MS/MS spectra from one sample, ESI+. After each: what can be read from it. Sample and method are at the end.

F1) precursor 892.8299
57.0702: 0.46 [C4H9+], 69.0700: 0.27 [C5H9+], 71.0855: 0.57 [C5H11+], 74.0964: 0.37, 81.0698: 0.47 [C6H9+], 83.0854: 0.45 [C6H11+], 85.1010: 0.41 [C6H13+], 95.0854: 0.75 [C7H11+], 97.1010: 0.43 [C7H13+], 109.1010: 0.46 [C8H13+], 111.1166: 0.26 [C8H15+], 123.1165: 0.28 [C9H15+], 265.2516: 0.24 [C18H33O+], 577.5176: 0.74 [C37H69O4+], 591.5336: 0.66 [C38H71O4+], 593.5483: 1.00 [C38H73O4+], 605.5468: 0.41, 619.5645: 0.87 [C40H75O4+]
Which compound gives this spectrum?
The ion is C56H110NO6+. Class: Glycerolipids. (p = 0.99). Retention time: 1513 s. Collision energy 27.5.

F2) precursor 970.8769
57.0701: 0.19 [C4H9+], 67.0543: 0.26 [C5H7+], 69.0698: 0.23 [C5H9+], 71.0855: 0.15 [C5H11+], 81.0698: 0.43 [C6H9+], 83.0853: 0.30 [C6H11+], 88.1120: 0.85, 95.0854: 0.60 [C7H11+], 97.1010: 0.34 [C7H13+], 102.1275: 1.00, 109.1010: 0.31 [C8H13+], 111.1167: 0.14 [C8H15+], 121.1013: 0.18 [C9H13+], 123.1166: 0.25 [C9H15+], 135.1161: 0.15 [C10H15+], 601.5172: 0.39 [C39H69O4+], 671.5952: 0.36 [C44H79O4+], 673.6112: 0.40 [C44H81O4+]
Identity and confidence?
The ion is C62H116NO6+. Class: Glycerolipids. (p = 0.98). Retention time: 1510 s. Collision energy 27.5.

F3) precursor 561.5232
55.0546: 0.13 [C4H7+], 57.0338: 0.43 [C3H5O+], 57.0702: 0.97 [C4H9+], 67.0543: 0.11 [C5H7+], 69.0699: 0.48 [C5H9+], 71.0855: 1.00 [C5H11+], 81.0699: 0.17 [C6H9+], 83.0854: 0.46 [C6H11+], 85.1011: 0.76 [C6H13+], 88.1119: 0.10, 95.0854: 0.21 [C7H11+], 97.1010: 0.43 [C7H13+], 99.1167: 0.11 [C7H15+], 102.1274: 0.06, 109.1010: 0.13 [C8H13+], 111.1167: 0.17 [C8H15+], 123.1164: 0.08 [C9H15+], 561.5202: 0.08 [precursor]
Annotation?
Tentative composition C37H69O3+. (p = 0.70). Retention time: 1494 s. Collision energy 27.5.

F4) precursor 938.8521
57.0338: 0.44 [C3H5O+], 57.0702: 0.85 [C4H9+], 67.0543: 0.10 [C5H7+], 69.0699: 0.16 [C5H9+], 71.0855: 1.00 [C5H11+], 81.0699: 0.15 [C6H9+], 83.0854: 0.18 [C6H11+], 85.1011: 0.78 [C6H13+], 93.0696: 0.07 [C7H9+], 95.0853: 0.15 [C7H11+], 97.1011: 0.17 [C7H13+], 99.1167: 0.19 [C7H15+], 109.1010: 0.11 [C8H13+], 111.1167: 0.07 [C8H15+], 113.1321: 0.08 [C8H17+], 121.1009: 0.09 [C9H13+], 591.5687: 0.20 [C39H75O3+], 653.5460: 0.08
Identity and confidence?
The ion is C61H112NO5+. Another ion of the same compound would help confirm this. (p = 0.98). Retention time: 1512 s. Collision energy 27.5.

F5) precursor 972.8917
57.0701: 0.19 [C4H9+], 67.0544: 0.18 [C5H7+], 69.0699: 0.25 [C5H9+], 71.0855: 0.17 [C5H11+], 81.0697: 0.36 [C6H9+], 83.0854: 0.39 [C6H11+], 88.1119: 1.00, 95.0853: 0.49 [C7H11+], 97.1010: 0.38 [C7H13+], 102.1275: 0.62, 109.1010: 0.34 [C8H13+], 111.1165: 0.23 [C8H15+], 121.1009: 0.21 [C9H13+], 135.1166: 0.25 [C10H15+], 265.2516: 0.22 [C18H33O+], 603.5332: 0.49 [C39H71O4+], 645.5756: 0.19, 673.6115: 0.92 [C44H81O4+]
Best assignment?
The ion is C62H118NO6+. Class: Glycerolipids. (p = 0.98). Retention time: 1522 s. Collision energy 27.5.

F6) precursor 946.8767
57.0702: 0.22 [C4H9+], 67.0543: 0.17 [C5H7+], 69.0698: 0.21 [C5H9+], 71.0855: 0.21 [C5H11+], 81.0697: 0.33 [C6H9+], 83.0854: 0.34 [C6H11+], 85.1010: 0.15 [C6H13+], 88.1119: 0.61, 95.0854: 0.44 [C7H11+], 97.1011: 0.30 [C7H13+], 102.1276: 0.24, 109.1010: 0.27 [C8H13+], 111.1167: 0.17 [C8H15+], 121.1009: 0.19 [C9H13+], 135.1166: 0.19 [C10H15+], 265.2523: 0.22 [C18H33O+], 603.5327: 0.41 [C39H71O4+], 647.5953: 1.00 [C42H79O4+]
Best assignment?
The ion is C60H116NO6+. Class: Glycerolipids. (p = 0.99). Retention time: 1527 s. Collision energy 27.5.

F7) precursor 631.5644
55.0546: 0.24 [C4H7+], 57.0702: 0.28 [C4H9+], 67.0543: 0.49 [C5H7+], 69.0699: 0.69 [C5H9+], 71.0856: 0.20 [C5H11+], 81.0698: 0.84 [C6H9+], 83.0854: 0.92 [C6H11+], 95.0854: 1.00 [C7H11+], 97.1011: 0.76 [C7H13+], 102.1275: 0.21, 107.0852: 0.20 [C8H11+], 109.1010: 0.67 [C8H13+], 111.1166: 0.31 [C8H15+], 121.1010: 0.50 [C9H13+], 123.1167: 0.28 [C9H15+], 135.1166: 0.56 [C10H15+], 149.1322: 0.22 [C11H17+], 631.5640: 0.86 [precursor]
Annotation?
Likely formula C41H76O5 ([M+H-H2O]+, ion C41H75O4+). (p = 0.92). Retention time: 1494 s. Collision energy 27.5.

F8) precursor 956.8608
57.0702: 0.26 [C4H9+], 67.0543: 0.56 [C5H7+], 69.0699: 0.50 [C5H9+], 81.0698: 0.95 [C6H9+], 83.0854: 0.65 [C6H11+], 95.0854: 1.00 [C7H11+], 97.1011: 0.51 [C7H13+], 109.1010: 0.63 [C8H13+], 111.1165: 0.27 [C8H15+], 121.1009: 0.45 [C9H13+], 123.1165: 0.40 [C9H15+], 135.1165: 0.40 [C10H15+], 265.2524: 0.28 [C18H33O+], 601.5170: 0.65 [C39H69O4+], 629.5485: 0.77 [C41H73O4+], 631.5644: 0.34 [C41H75O4+], 657.5804: 0.99 [C43H77O4+], 659.5945: 0.68 [C43H79O4+]
Identity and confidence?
The ion is C61H114NO6+. (p = 1.00). Retention time: 1498 s. Collision energy 27.5.

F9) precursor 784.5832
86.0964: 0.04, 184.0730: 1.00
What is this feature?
Likely formula C44H82NO8P ([M+H]+, ion C44H83NO8P+). (p = 0.92). Retention time: 1513 s. Collision energy 27.5.

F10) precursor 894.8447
57.0702: 0.78 [C4H9+], 69.0699: 0.44 [C5H9+], 71.0855: 0.91 [C5H11+], 81.0697: 0.75 [C6H9+], 83.0855: 0.75 [C6H11+], 85.1012: 0.72 [C6H13+], 88.1120: 0.77, 95.0853: 0.90 [C7H11+], 97.1013: 0.60 [C7H13+], 102.1275: 1.00, 109.1011: 0.67 [C8H13+], 111.1167: 0.37 [C8H15+], 123.1166: 0.40 [C9H15+], 509.4546: 0.38 [C32H61O4+], 593.5503: 0.58 [C38H73O4+], 621.5794: 0.99 [C40H77O4+], 635.5954: 0.47 [C41H79O4+], 649.6063: 0.64
Identity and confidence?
The ion is C56H112NO6+. (p = 0.97). Retention time: 1525 s. Collision energy 27.5.

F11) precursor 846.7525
57.0338: 0.29 [C3H5O+], 57.0702: 1.00 [C4H9+], 67.0543: 0.30 [C5H7+], 69.0699: 0.80 [C5H9+], 71.0855: 0.90 [C5H11+], 81.0698: 0.63 [C6H9+], 83.0854: 0.86 [C6H11+], 85.1010: 0.67 [C6H13+], 95.0853: 0.71 [C7H11+], 97.1011: 0.79 [C7H13+], 109.1010: 0.50 [C8H13+], 111.1166: 0.47 [C8H15+], 123.1168: 0.31 [C9H15+], 135.1166: 0.31 [C10H15+], 547.4710: 0.51 [C35H63O4+], 549.4858: 0.61 [C35H65O4+], 573.4861: 0.56 [C37H65O4+], 575.5020: 0.95 [C37H67O4+]
Annotation?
Likely formula C53H96O6 ([M+NH4]+, ion C53H100NO6+). (p = 0.97). Retention time: 1516 s. Collision energy 27.5.

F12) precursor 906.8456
57.0702: 0.26 [C4H9+], 67.0544: 0.09 [C5H7+], 69.0699: 0.12 [C5H9+], 71.0855: 0.26 [C5H11+], 81.0698: 0.22 [C6H9+], 83.0854: 0.24 [C6H11+], 85.1010: 0.19 [C6H13+], 95.0854: 0.35 [C7H11+], 97.1010: 0.24 [C7H13+], 109.1009: 0.25 [C8H13+], 111.1166: 0.14 [C8H15+], 123.1167: 0.13 [C9H15+], 265.2517: 0.13 [C18H33O+], 267.2676: 0.10 [C18H35O+], 577.5180: 0.23 [C37H69O4+], 605.5488: 1.00 [C39H73O4+], 607.5640: 0.57 [C39H75O4+], 633.5806: 0.28 [C41H77O4+]
What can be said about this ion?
triacylglycerol; TG 54:1; C57H108O6; [M+NH4]+. Retention time: 1520 s. Collision energy 27.5.

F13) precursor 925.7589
57.0702: 0.84 [C4H9+], 67.0544: 0.57 [C5H7+], 69.0699: 0.42 [C5H9+], 71.0856: 0.78 [C5H11+], 81.0698: 0.96 [C6H9+], 83.0854: 0.55 [C6H11+], 85.1010: 0.59 [C6H13+], 88.1120: 0.43, 93.0699: 0.39 [C7H9+], 95.0854: 1.00 [C7H11+], 97.1008: 0.40 [C7H13+], 107.0855: 0.32 [C8H11+], 109.1006: 0.57 [C8H13+], 121.1009: 0.44 [C9H13+], 123.1166: 0.30 [C9H15+], 135.1165: 0.40 [C10H15+], 203.1791: 0.28 [C15H23+], 578.5240: 0.29
Best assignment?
Tentative composition C57H106KO6+. Retention time: 1497 s. Collision energy 27.5.

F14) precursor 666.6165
71.0855: 0.07 [C5H11+], 95.0854: 0.11 [C7H11+], 97.1011: 0.06 [C7H13+], 102.1276: 0.07 [C6H16N+], 109.1010: 0.10 [C8H13+], 111.1166: 0.06 [C8H15+], 123.1167: 0.06 [C9H15+], 135.1166: 0.16 [C10H15+], 147.1165: 0.22 [C11H15+], 149.1322: 0.10 [C11H17+], 161.1322: 0.24 [C12H17+], 175.1478: 0.11 [C13H19+], 189.1633: 0.06 [C14H21+], 215.1788: 0.07 [C16H23+], 233.2256: 0.06 [C17H29+], 243.2102: 0.10 [C18H27+], 259.2412: 0.06 [C19H31+], 369.3508: 1.00 [C27H45+]
Identity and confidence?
Level 3: CE 18:2 | C45H76O2 | [M+NH4]+. Retention time: 1504 s. Collision energy 27.5.

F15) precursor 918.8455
57.0702: 0.21 [C4H9+], 67.0544: 0.18 [C5H7+], 69.0699: 0.23 [C5H9+], 71.0855: 0.20 [C5H11+], 81.0698: 0.34 [C6H9+], 83.0854: 0.34 [C6H11+], 95.0854: 0.47 [C7H11+], 97.1011: 0.34 [C7H13+], 109.1010: 0.32 [C8H13+], 111.1167: 0.19 [C8H15+], 121.1010: 0.17 [C9H13+], 123.1165: 0.17 [C9H15+], 135.1165: 0.17 [C10H15+], 265.2520: 0.23 [C18H33O+], 603.5334: 0.42 [C39H71O4+], 605.5483: 0.23 [C39H73O4+], 617.5500: 0.18 [C40H73O4+], 619.5645: 1.00 [C40H75O4+]
Identity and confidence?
The ion is C58H112NO6+. Class: Glycerolipids. (p = 0.99). Retention time: 1506 s. Collision energy 27.5.

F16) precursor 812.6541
69.0700: 0.04 [C5H9+], 81.0698: 0.11 [C6H9+], 86.0963: 0.02, 93.0696: 0.04, 95.0855: 0.12 [C7H11+], 107.0853: 0.02, 109.1012: 0.08 [C8H13+], 121.1006: 0.06 [C9H13+], 123.1164: 0.06 [C9H15+], 135.1165: 0.07 [C10H15+], 149.1322: 0.05 [C11H17+], 163.1481: 0.02, 181.0855: 0.02, 184.0730: 1.00, 185.0764: 0.08, 197.0804: 0.48 [C10H13O4+], 237.1117: 0.04, 264.2676: 0.02
Identity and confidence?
Level 4: C47H91NO7P+. Retention time: 1509 s. Collision energy 27.5.

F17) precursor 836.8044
55.0545: 0.10 [C4H7+], 57.0338: 0.41 [C3H5O+], 57.0702: 0.81 [C4H9+], 69.0699: 0.25 [C5H9+], 71.0855: 1.00 [C5H11+], 81.0698: 0.11 [C6H9+], 83.0854: 0.32 [C6H11+], 85.1011: 0.79 [C6H13+], 95.0854: 0.18 [C7H11+], 97.1010: 0.34 [C7H13+], 99.1167: 0.14 [C7H15+], 109.1010: 0.08 [C8H13+], 111.1167: 0.16 [C8H15+], 113.1322: 0.12 [C8H17+], 537.5243: 0.29 [C35H69O3+], 551.5031: 0.13 [C35H67O4+], 563.5394: 0.52 [C37H71O3+], 577.5172: 0.19
Best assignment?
Likely formula C53H102O5 ([M+NH4]+, ion C53H106NO5+). Class: Glycerolipids. (p = 0.98). Retention time: 1519 s. Collision energy 27.5.

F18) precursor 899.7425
57.0701: 0.39 [C4H9+], 67.0543: 0.48 [C5H7+], 69.0699: 0.25 [C5H9+], 71.0855: 0.33 [C5H11+], 81.0697: 0.80 [C6H9+], 83.0854: 0.41 [C6H11+], 93.0699: 0.24 [C7H9+], 95.0854: 0.83 [C7H11+], 97.1011: 0.32 [C7H13+], 109.1009: 0.44 [C8H13+], 121.1007: 0.37 [C9H13+], 123.1167: 0.35 [C9H15+], 135.1164: 0.32 [C10H15+], 263.2365: 0.26 [C18H31O+], 600.5042: 0.33, 601.5182: 1.00 [C39H69O4+], 602.5203: 0.53, 603.5350: 0.37 [C39H71O4+]
Best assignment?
Tentative composition C55H104KO6+. Retention time: 1499 s. Collision energy 27.5.

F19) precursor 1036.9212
57.0702: 0.31 [C4H9+], 67.0544: 0.35 [C5H7+], 69.0699: 0.40 [C5H9+], 71.0856: 0.15 [C5H11+], 81.0699: 0.74 [C6H9+], 83.0853: 0.50 [C6H11+], 88.1119: 1.00, 93.0698: 0.29 [C7H9+], 95.0853: 0.74 [C7H11+], 97.1010: 0.27 [C7H13+], 102.1276: 0.40, 109.1009: 0.29 [C8H13+], 111.1165: 0.18 [C8H15+], 119.0855: 0.16 [C9H11+], 121.1008: 0.35 [C9H13+], 135.1167: 0.16 [C10H15+], 653.5490: 0.17 [C43H73O4+], 687.6240: 0.38
Identity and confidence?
The ion is C67H122NO6+. (p = 0.96). Retention time: 1524 s. Collision energy 27.5.

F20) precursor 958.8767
57.0701: 0.29 [C4H9+], 67.0543: 0.33 [C5H7+], 69.0699: 0.40 [C5H9+], 81.0698: 0.63 [C6H9+], 83.0854: 0.51 [C6H11+], 95.0854: 0.70 [C7H11+], 97.1010: 0.45 [C7H13+], 109.1010: 0.47 [C8H13+], 111.1167: 0.25 [C8H15+], 121.1010: 0.36 [C9H13+], 123.1166: 0.31 [C9H15+], 135.1166: 0.29 [C10H15+], 265.2519: 0.30 [C18H33O+], 601.5168: 0.32 [C39H69O4+], 603.5313: 0.43, 631.5640: 0.65 [C41H75O4+], 659.5955: 1.00 [C43H79O4+], 661.6122: 0.45 [C43H81O4+]
What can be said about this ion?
The ion is C61H116NO6+. (p = 1.00). Retention time: 1520 s. Collision energy 27.5.

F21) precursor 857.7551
57.0701: 0.19 [C4H9+], 67.0544: 0.04 [C5H7+], 69.0699: 0.04 [C5H9+], 71.0855: 0.23 [C5H11+], 81.0698: 0.10 [C6H9+], 83.0854: 0.06 [C6H11+], 85.1011: 0.16 [C6H13+], 95.0855: 0.18 [C7H11+], 97.1009: 0.04 [C7H13+], 109.1010: 0.10 [C8H13+], 123.1167: 0.05 [C9H15+], 239.2360: 0.10 [C16H31O+], 551.5009: 0.25, 555.5099: 0.03 [C36H68NaO2+], 573.4845: 0.17 [C35H66NaO4+], 579.5333: 0.37, 601.5144: 0.44 [C37H70NaO4+], 857.7523: 1.00 [precursor]
What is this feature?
Tentative composition C53H102NaO6+. Retention time: 1506 s. Collision energy 27.5.

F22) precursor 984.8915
57.0702: 0.31 [C4H9+], 67.0543: 0.49 [C5H7+], 69.0699: 0.48 [C5H9+], 81.0698: 0.87 [C6H9+], 83.0854: 0.58 [C6H11+], 95.0853: 1.00 [C7H11+], 97.1010: 0.58 [C7H13+], 102.1275: 0.57, 109.1010: 0.70 [C8H13+], 111.1164: 0.30 [C8H15+], 121.1009: 0.43 [C9H13+], 123.1164: 0.41 [C9H15+], 135.1166: 0.35 [C10H15+], 601.5181: 0.78 [C39H69O4+], 629.5499: 0.38 [C41H73O4+], 657.5800: 0.41 [C43H77O4+], 685.6105: 0.90 [C45H81O4+], 687.6268: 0.66 [C45H83O4+]
What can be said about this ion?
The ion is C63H118NO6+. (p = 1.00). Retention time: 1514 s. Collision energy 27.5.

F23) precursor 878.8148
57.0702: 0.38 [C4H9+], 69.0700: 0.21 [C5H9+], 71.0855: 0.41 [C5H11+], 81.0698: 0.37 [C6H9+], 83.0854: 0.40 [C6H11+], 85.1010: 0.25 [C6H13+], 95.0854: 0.51 [C7H11+], 97.1010: 0.32 [C7H13+], 109.1010: 0.40 [C8H13+], 111.1166: 0.16 [C8H15+], 121.1010: 0.15 [C9H13+], 123.1166: 0.16 [C9H15+], 137.1322: 0.14 [C10H17+], 239.2364: 0.17 [C16H31O+], 265.2518: 0.20 [C18H33O+], 577.5179: 1.00 [C37H69O4+], 579.5332: 0.81 [C37H71O4+], 605.5485: 0.96 [C39H73O4+]
What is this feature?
Level 3: TG 52:1 | C55H104O6 | [M+NH4]+. Retention time: 1500 s. Collision energy 27.5.

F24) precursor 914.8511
57.0338: 0.46 [C3H5O+], 57.0702: 0.83 [C4H9+], 67.0543: 0.07 [C5H7+], 69.0699: 0.10 [C5H9+], 71.0855: 1.00 [C5H11+], 81.0698: 0.15 [C6H9+], 83.0854: 0.14 [C6H11+], 85.1011: 0.76 [C6H13+], 95.0853: 0.17 [C7H11+], 97.1010: 0.10 [C7H13+], 99.1166: 0.17 [C7H15+], 109.1011: 0.13 [C8H13+], 113.1322: 0.09 [C8H17+], 121.1009: 0.09 [C9H13+], 123.1164: 0.08 [C9H15+], 565.5532: 0.23 [C37H73O3+], 601.5174: 0.09 [C39H69O4+], 655.5637: 0.09
Annotation?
The ion is C59H112NO5+. Another ion of the same compound would help confirm this. (p = 0.97). Retention time: 1525 s. Collision energy 27.5.

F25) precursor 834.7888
57.0338: 0.48 [C3H5O+], 57.0702: 0.86 [C4H9+], 69.0699: 0.24 [C5H9+], 71.0856: 1.00 [C5H11+], 81.0698: 0.15 [C6H9+], 83.0854: 0.33 [C6H11+], 85.1011: 0.82 [C6H13+], 95.0853: 0.20 [C7H11+], 97.1011: 0.29 [C7H13+], 99.1167: 0.19 [C7H15+], 109.1011: 0.12 [C8H13+], 111.1167: 0.13 [C8H15+], 184.0728: 0.18, 535.5095: 0.10 [C35H67O3+], 537.5236: 0.24 [C35H69O3+], 561.5241: 0.30 [C37H69O3+], 563.5399: 0.14 [C37H71O3+], 575.5028: 0.18
What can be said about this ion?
Likely formula C53H100O5 ([M+NH4]+, ion C53H104NO5+). (p = 0.95). Retention time: 1496 s. Collision energy 27.5.

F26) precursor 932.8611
57.0701: 0.25 [C4H9+], 67.0544: 0.20 [C5H7+], 69.0699: 0.23 [C5H9+], 71.0856: 0.23 [C5H11+], 81.0697: 0.36 [C6H9+], 83.0854: 0.31 [C6H11+], 85.1011: 0.16 [C6H13+], 95.0854: 0.47 [C7H11+], 97.1011: 0.30 [C7H13+], 109.1010: 0.35 [C8H13+], 111.1165: 0.15 [C8H15+], 121.1009: 0.18 [C9H13+], 135.1164: 0.16 [C10H15+], 265.2519: 0.18 [C18H33O+], 603.5328: 0.49 [C39H71O4+], 605.5486: 0.29 [C39H73O4+], 631.5635: 0.35 [C41H75O4+], 633.5800: 1.00 [C41H77O4+]
Annotation?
triacylglycerol; TG 56:2; C59H110O6; [M+NH4]+. Retention time: 1523 s. Collision energy 27.5.

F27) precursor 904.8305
57.0702: 0.14 [C4H9+], 67.0543: 0.12 [C5H7+], 69.0699: 0.15 [C5H9+], 71.0855: 0.16 [C5H11+], 81.0698: 0.23 [C6H9+], 83.0854: 0.23 [C6H11+], 95.0854: 0.31 [C7H11+], 97.1010: 0.20 [C7H13+], 109.1011: 0.20 [C8H13+], 111.1166: 0.11 [C8H15+], 121.1009: 0.13 [C9H13+], 123.1167: 0.09 [C9H15+], 135.1165: 0.15 [C10H15+], 265.2519: 0.18 [C18H33O+], 577.5173: 0.17 [C37H69O4+], 603.5333: 0.51 [C39H71O4+], 605.5489: 1.00 [C39H73O4+], 631.5642: 0.12 [C41H75O4+]
Annotation?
triacylglycerol; TG 54:2; C57H106O6; [M+NH4]+. Retention time: 1498 s. Collision energy 27.5.

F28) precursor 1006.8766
57.0701: 0.36 [C4H9+], 67.0544: 0.53 [C5H7+], 69.0700: 0.45 [C5H9+], 71.0855: 0.32 [C5H11+], 81.0698: 0.94 [C6H9+], 83.0854: 0.47 [C6H11+], 88.1119: 1.00, 93.0699: 0.34 [C7H9+], 95.0854: 0.88 [C7H11+], 97.1010: 0.43 [C7H13+], 102.1276: 0.33, 109.1009: 0.62 [C8H13+], 119.0852: 0.38 [C9H11+], 121.1010: 0.53 [C9H13+], 131.0856: 0.35 [C10H11+], 133.1008: 0.30 [C10H13+], 135.1165: 0.42 [C10H15+], 659.5959: 0.44 [C43H79O4+]
What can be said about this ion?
The ion is C65H116NO6+. (p = 0.99). Retention time: 1495 s. Collision energy 27.5.

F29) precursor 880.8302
57.0702: 0.31 [C4H9+], 67.0543: 0.08 [C5H7+], 69.0698: 0.10 [C5H9+], 71.0855: 0.34 [C5H11+], 81.0698: 0.20 [C6H9+], 83.0853: 0.19 [C6H11+], 85.1011: 0.25 [C6H13+], 95.0854: 0.32 [C7H11+], 97.1010: 0.18 [C7H13+], 109.1010: 0.20 [C8H13+], 111.1166: 0.10 [C8H15+], 123.1167: 0.14 [C9H15+], 137.1323: 0.09 [C10H17+], 239.2364: 0.12 [C16H31O+], 267.2675: 0.08 [C18H35O+], 551.5019: 0.15 [C35H67O4+], 579.5329: 1.00 [C37H71O4+], 607.5637: 0.68 [C39H75O4+]
What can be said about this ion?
[M+NH4]+ of TG 52:0, C55H106O6 (rule-based lipid annotation). Retention time: 1524 s. Collision energy 27.5.

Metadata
Instrument: Thermo Q Exactive Orbitrap
Run details: run type: pooled QC; method: positive mode; treatment: Control Diet; genotype: CHCHD10 S55L Het; sample source: Heart; material: Heart
Project: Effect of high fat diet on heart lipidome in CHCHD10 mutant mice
